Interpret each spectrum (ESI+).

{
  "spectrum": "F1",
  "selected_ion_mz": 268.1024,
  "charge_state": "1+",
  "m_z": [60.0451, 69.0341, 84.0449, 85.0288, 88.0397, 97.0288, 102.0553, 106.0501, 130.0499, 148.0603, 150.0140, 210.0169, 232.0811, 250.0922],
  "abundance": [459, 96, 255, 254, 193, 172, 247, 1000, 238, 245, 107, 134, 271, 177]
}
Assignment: Composition C9H18NO8+; not identified further. (p = 0.99). Eluted at 22 s.

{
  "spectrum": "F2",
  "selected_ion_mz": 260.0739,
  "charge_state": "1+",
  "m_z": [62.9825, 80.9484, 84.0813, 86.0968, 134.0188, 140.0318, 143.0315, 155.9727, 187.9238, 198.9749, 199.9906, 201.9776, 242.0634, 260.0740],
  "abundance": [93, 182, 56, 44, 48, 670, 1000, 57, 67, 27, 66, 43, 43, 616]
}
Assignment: Ion C8H15NNaO7+, likely [M+Na]+ of C8H15NO7; structure open. (p = 0.98). Eluted at 24 s.
Chance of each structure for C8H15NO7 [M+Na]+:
O=CC(NCC(=O)O)C(O)C(O)C(O)CO (0.17)
NC1C(O)C(O)C(CO)OC1(O)CC(=O)O (0.04)
none of these (0.79)

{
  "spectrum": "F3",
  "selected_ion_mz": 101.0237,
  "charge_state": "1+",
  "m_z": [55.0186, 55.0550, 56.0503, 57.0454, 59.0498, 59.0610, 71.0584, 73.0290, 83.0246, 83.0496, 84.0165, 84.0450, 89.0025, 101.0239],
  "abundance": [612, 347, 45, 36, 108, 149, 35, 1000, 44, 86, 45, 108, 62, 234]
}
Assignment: Main product ions: 73.0290 C3H5O2+, 55.0186 C3H3O+. Composition C4H5O3+; not identified further. (p = 1.00). Eluted at 31 s.
Chance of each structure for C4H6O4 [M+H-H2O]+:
Succinic acid, O=C(O)CCC(=O)O (0.30)
Methylmalonic acid, CC(C(=O)O)C(=O)O (0.06)
none of these (0.64)

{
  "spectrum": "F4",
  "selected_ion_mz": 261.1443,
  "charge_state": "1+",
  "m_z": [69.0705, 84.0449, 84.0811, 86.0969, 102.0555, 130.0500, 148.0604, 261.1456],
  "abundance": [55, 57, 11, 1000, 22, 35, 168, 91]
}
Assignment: Putatively Leu-Glu (C11H20N2O5, [M+H]+): CC(C)CC(N)C(=O)NC(CCC(=O)O)C(=O)O Alternative with the same formula: Isoleucylglutamate (CCC(C)C(N)C(=O)NC(CCC(=O)O)C(=O)O). Eluted at 33 s.

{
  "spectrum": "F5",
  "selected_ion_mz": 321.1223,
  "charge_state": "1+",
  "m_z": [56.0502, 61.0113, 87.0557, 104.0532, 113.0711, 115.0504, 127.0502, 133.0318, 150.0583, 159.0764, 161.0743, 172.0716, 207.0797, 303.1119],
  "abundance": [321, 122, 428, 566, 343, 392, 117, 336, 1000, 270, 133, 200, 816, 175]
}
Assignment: Main product ions: 207.0797 C7H15N2O3S+, 150.0583 C5H12NO2S+. Ion C11H21N4O5S+, likely [M+H]+ of C11H20N4O5S; structure open. (p = 1.00). Eluted at 33 s.
Chance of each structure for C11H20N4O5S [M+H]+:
CSCCC(NC(=O)CNC(=O)CNC(=O)CN)C(=O)O (in silico) (0.23)
none of these (0.77)

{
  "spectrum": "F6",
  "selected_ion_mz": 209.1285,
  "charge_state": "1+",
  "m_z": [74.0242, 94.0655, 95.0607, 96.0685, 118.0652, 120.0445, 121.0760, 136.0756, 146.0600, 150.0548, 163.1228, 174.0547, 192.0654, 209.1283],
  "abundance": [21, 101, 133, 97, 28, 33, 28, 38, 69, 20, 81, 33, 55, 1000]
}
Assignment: Fragment formulas: 95.0607 C5H7N2+, 94.0655 C6H8N+. Composition C11H17N2O2+; not identified further. (p = 1.00). Eluted at 48 s.

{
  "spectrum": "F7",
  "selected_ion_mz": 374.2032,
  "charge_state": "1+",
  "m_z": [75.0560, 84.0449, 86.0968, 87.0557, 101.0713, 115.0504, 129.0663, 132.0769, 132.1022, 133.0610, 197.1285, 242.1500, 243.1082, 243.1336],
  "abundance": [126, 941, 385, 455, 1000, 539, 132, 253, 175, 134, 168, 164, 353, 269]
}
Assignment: Ion C15H28N5O6+, likely [M+H]+ of C15H27N5O6; structure open. (p = 0.99). Eluted at 56 s.

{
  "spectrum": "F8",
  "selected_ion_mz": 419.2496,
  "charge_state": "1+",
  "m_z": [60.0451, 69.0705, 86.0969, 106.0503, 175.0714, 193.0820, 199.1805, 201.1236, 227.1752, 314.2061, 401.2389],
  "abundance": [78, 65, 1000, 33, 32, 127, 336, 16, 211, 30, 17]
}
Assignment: Ion C18H35N4O7+, likely [M+H]+ of C18H34N4O7; structure open. (p = 0.97). Eluted at 58 s.

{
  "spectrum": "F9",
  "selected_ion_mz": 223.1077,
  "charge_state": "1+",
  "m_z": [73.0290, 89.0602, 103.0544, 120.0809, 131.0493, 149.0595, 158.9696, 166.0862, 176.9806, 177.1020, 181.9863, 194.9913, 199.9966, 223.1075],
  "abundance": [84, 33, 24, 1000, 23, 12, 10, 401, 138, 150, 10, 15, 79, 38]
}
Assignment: Tentative: Glycyl-L-phenylalanine (C11H14N2O3, [M+H]+), NCC(=O)NC(Cc1ccccc1)C(=O)O, or a close isomer. Eluted at 72 s.

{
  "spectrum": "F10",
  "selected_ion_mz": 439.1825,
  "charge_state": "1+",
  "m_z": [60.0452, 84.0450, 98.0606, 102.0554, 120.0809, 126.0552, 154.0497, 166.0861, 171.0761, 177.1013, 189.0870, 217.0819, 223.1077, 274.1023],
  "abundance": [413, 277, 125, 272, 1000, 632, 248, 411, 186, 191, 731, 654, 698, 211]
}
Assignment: Ion C19H27N4O8+, likely [M+H]+ of C19H26N4O8; structure open. (p = 0.92). Eluted at 131 s.
Chance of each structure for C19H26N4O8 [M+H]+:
NC(CO)C(=O)NC(CCC(=O)O)C(=O)NC(Cc1ccccc1)C(=O)NCC(=O)O (in silico) (0.19)
none of these (0.81)

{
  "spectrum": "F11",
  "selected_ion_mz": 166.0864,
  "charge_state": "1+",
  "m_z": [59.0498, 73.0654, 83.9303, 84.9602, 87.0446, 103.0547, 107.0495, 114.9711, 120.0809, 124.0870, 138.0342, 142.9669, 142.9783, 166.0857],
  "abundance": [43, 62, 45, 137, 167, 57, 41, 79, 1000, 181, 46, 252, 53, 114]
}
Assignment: Main product ions: 120.0809 C8H10N+, 87.0446 C4H7O2+, 73.0654 C4H9O+. Composition C9H12NO2+; not identified further. (p = 1.00). Eluted at 144 s.
Chance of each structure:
Cinnamic acid, O=C(O)C=Cc1ccccc1 as [M+NH4]+ (0.22)
Phenylalanine, NC(Cc1ccccc1)C(=O)O as [M+H]+ (0.08)
none of these (0.70)

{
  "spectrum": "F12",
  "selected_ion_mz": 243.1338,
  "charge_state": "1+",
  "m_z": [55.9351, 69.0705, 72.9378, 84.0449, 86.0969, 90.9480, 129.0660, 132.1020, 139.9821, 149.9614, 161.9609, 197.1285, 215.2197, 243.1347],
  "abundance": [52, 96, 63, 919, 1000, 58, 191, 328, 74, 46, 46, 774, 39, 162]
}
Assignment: Level 3: related to the [M+H]+ ion of Pyroglutamylvaline, CC(C)C(NC(=O)C1CCC(=O)N1)C(=O)O, with +CH2 (+14.0157 Da). 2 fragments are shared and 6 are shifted. Ion C11H19N2O4+, neutral C11H18N2O4. The scaffold is a hypothesis. Eluted at 160 s.

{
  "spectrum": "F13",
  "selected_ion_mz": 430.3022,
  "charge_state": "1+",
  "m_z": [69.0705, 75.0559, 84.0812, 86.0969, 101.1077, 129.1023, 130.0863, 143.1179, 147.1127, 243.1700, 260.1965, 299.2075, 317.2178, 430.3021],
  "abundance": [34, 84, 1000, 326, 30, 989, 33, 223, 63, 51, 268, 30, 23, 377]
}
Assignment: Ion C20H40N5O5+, likely [M+H]+ of C20H39N5O5; structure open. (p = 0.96). Eluted at 166 s.

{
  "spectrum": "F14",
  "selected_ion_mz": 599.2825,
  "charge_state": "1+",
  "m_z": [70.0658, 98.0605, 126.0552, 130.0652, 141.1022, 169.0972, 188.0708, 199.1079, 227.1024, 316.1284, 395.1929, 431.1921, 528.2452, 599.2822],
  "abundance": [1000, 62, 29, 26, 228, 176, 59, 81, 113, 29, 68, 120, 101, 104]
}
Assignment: Main product ions: 141.1022 C7H13N2O+, 70.0658 C4H8N+. Ion C29H39N6O8+, likely [M+H]+ of C29H38N6O8; structure open. Class: Polypeptides. (p = 0.99). Eluted at 197 s.
Chance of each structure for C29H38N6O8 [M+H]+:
CC(N)C(=O)N1CCCC1C(=O)N1CCCC1C(=O)NC(CCC(=O)O)C(=O)NC(Cc1c[nH]c2ccccc12)C(=O)O (in silico) (0.22)
none of these (0.78)

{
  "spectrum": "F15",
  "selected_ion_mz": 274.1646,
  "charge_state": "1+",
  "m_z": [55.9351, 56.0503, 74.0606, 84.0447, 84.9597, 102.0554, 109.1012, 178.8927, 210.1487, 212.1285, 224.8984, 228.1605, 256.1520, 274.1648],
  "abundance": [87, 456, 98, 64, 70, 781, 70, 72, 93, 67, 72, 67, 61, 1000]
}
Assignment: Ion C13H24NO5+, likely [M+H]+ of C13H23NO5; structure open. (p = 0.76). Eluted at 198 s.

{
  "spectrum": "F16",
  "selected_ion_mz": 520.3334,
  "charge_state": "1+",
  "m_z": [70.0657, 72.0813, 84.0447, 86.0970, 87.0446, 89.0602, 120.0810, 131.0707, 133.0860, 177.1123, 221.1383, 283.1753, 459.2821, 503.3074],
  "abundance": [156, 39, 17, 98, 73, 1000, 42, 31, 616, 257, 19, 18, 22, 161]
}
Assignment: Fragments: 503.3074 C22H47O12+, 177.1123 C8H17O4+, 133.0860 C6H13O3+, 89.0602 C4H9O2+, 87.0446 C4H7O2+. Composition C22H50NO12+; not identified further. Class: Organooxygen compounds. (p = 0.98). Eluted at 203 s.

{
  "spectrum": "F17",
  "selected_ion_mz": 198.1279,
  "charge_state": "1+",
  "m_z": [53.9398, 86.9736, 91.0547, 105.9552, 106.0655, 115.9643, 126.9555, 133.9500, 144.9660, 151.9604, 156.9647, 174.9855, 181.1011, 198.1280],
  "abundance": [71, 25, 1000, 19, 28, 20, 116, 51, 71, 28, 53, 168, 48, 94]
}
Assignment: Main product ions: 181.1011 C14H13+, 91.0547 C7H7+. Composition C14H16N+; not identified further. (p = 1.00). Eluted at 206 s.

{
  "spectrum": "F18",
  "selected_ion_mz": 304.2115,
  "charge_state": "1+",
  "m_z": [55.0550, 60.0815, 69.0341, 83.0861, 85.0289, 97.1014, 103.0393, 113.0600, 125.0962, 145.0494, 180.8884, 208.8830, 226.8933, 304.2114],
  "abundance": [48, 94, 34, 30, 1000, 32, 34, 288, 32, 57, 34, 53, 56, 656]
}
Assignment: Assigned ions: 145.0494 C6H9O4+, 113.0600 C6H9O2+, 85.0289 C4H5O2+, 60.0815 C3H10N+, 55.0550 C4H7+. Fragments are those of a acylcarnitine. Mass fits CAR 8:0;O, C15H29NO5, as [M+H]+. Only the carbons, unsaturation and extra oxygens of the chain are known. Eluted at 207 s.

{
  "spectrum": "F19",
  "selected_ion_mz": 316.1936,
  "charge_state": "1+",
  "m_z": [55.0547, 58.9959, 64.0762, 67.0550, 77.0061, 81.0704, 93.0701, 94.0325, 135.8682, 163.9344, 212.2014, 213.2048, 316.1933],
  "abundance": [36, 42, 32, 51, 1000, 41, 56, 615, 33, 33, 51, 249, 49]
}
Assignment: Composition C16H30NO3S+; not identified further. (p = 0.92). Eluted at 280 s.

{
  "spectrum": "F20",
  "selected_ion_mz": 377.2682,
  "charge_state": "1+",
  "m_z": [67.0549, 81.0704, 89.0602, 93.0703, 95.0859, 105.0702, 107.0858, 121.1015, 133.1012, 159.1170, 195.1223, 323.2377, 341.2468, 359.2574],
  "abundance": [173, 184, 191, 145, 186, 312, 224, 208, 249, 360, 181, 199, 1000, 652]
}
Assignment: Level 3: related to the [M+H-H2O]+ ion of cholic acid, CC(CCC(=O)O)C1CCC2C3C(O)CC4CC(O)CCC4(C)C3CC(O)C12C, with -CH2 (-14.0157 Da). 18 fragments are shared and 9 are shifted. That gives C23H37O4+. Treat the relationship as a lead only. Eluted at 289 s.

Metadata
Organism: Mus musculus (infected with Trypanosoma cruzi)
Acquired on: Q Exactive
Preparation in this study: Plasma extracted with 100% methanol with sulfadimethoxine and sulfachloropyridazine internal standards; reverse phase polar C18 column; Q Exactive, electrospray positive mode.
Material: blood plasma
Method: polar C18, positive mode, Q Exactive
Health: acute Chagas disease
Treatment: vehicle
Extract: methanol (100%)
Latitude and longitude as deposited: 35.19 N, 97.44 W
Data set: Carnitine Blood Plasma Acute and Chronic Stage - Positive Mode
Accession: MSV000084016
